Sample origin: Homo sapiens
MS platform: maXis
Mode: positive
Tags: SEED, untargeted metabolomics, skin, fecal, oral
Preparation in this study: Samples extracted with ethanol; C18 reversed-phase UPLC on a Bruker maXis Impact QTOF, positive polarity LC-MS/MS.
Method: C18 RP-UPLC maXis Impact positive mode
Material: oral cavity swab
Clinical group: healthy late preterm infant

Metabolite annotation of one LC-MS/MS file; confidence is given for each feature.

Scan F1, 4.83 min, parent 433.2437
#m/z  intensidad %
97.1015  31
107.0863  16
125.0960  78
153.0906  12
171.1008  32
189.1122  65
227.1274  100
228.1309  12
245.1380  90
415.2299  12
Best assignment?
Fragment formulas: 245.1380 C12H21O5+, 227.1274 C12H19O4+, 189.1122 C9H17O4+, 125.0960 C8H13O+. Tentative composition C21H37O9+.

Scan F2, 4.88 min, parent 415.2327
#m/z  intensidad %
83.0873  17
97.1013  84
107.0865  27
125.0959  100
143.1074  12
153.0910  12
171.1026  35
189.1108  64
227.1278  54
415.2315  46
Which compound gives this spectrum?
Fragment formulas: 189.1108 C9H17O4+, 125.0959 C8H13O+, 97.1013 C7H13+. The ion is C21H35O8+. Confidence 0.94.

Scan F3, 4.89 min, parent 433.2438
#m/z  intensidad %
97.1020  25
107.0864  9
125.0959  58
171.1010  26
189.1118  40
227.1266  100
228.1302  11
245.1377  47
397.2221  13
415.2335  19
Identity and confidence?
Main product ions: 245.1377 C12H21O5+, 227.1266 C12H19O4+, 189.1118 C9H17O4+, 171.1010 C9H15O3+, 125.0959 C8H13O+, 97.1020 C7H13+. Tentative composition C21H37O9+.

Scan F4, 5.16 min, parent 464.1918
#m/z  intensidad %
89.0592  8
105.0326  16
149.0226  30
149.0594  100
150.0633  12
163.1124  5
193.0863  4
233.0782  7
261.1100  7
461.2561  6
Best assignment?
Ion C23H30NO9+, likely [M+NH4]+ of C23H26O9; structure open. Likely class: Benzene and substituted derivatives. Confidence 0.95.
Chance of each structure for C23H26O9 [M+NH4]+: O=C(OCCOCCOC(=O)c1ccccc1C(=O)OCCOCCO)c1ccccc1 (in silico) 0.23 | none of these 0.77

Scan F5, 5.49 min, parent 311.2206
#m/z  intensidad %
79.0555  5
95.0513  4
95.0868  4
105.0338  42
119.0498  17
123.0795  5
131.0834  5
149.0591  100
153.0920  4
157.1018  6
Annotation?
The ion is C18H31O4+. Confidence 0.99.

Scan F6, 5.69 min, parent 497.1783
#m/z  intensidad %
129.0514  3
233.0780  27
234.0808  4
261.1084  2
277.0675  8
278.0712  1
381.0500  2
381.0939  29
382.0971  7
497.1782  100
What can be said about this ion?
Peaks explained: 381.0939 C19H18NaO7+, 233.0780 C11H14NaO4+. Ion C25H30NaO9+, likely [M+Na]+ of C25H30O9; structure open. Likely class: Benzene and substituted derivatives. Confidence 0.91.

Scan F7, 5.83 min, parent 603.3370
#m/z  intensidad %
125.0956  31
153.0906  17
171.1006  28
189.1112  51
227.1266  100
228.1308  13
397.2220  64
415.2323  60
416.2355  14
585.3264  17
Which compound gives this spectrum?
Assigned ions: 415.2323 C21H35O8+, 397.2220 C21H33O7+, 227.1266 C12H19O4+. Tentative composition C30H51O12+.

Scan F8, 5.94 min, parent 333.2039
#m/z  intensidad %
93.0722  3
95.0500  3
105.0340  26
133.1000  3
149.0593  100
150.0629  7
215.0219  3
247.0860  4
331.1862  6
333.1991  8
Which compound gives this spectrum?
The ion is C18H30NaO4+. This ion alone may not settle the call. Confidence 0.93.

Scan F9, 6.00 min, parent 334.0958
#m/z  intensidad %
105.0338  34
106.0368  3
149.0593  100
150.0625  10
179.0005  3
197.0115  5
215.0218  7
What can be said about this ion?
No annotation.

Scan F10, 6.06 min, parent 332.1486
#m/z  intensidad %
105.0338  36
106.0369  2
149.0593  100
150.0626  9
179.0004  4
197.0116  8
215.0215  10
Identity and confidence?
Main product ions: 149.0593 C9H9O2+, 105.0338 C7H5O+. C18H18O5, seen as [M+NH4]+; assigned to Diethylene glycol dibenzoate, O=C(OCCOCCOC(=O)c1ccccc1)c1ccccc1. Likely class: Benzene and substituted derivatives. Confidence 0.96.
Chance of each structure for C18H18O5 [M+NH4]+: Diethylene glycol dibenzoate, O=C(OCCOCCOC(=O)c1ccccc1)c1ccccc1 0.96 | none of these 0.04

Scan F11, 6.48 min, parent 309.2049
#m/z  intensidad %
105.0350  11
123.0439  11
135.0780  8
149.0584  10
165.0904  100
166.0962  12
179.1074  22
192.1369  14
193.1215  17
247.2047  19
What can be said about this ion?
Assigned ions: 247.2047 C17H27O+, 179.1074 C11H15O2+, 165.0904 C10H13O2+. The ion is C18H29O4+. Confidence 0.97.

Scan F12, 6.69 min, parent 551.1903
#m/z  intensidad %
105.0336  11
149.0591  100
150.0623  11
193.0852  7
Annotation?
Fragments: 193.0852 C11H13O3+, 149.0591 C9H9O2+, 105.0336 C7H5O+. The ion is C30H31O10+. Likely class: Benzene and substituted derivatives. Confidence 0.99.

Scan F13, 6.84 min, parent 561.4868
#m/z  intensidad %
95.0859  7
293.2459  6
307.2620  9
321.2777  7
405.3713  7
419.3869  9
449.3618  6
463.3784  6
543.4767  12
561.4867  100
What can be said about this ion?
Peaks explained: 543.4767 C36H63O3+, 307.2620 C20H35O2+. The ion is C36H65O4+. Likely class: Fatty Acyls. Confidence 1.00.
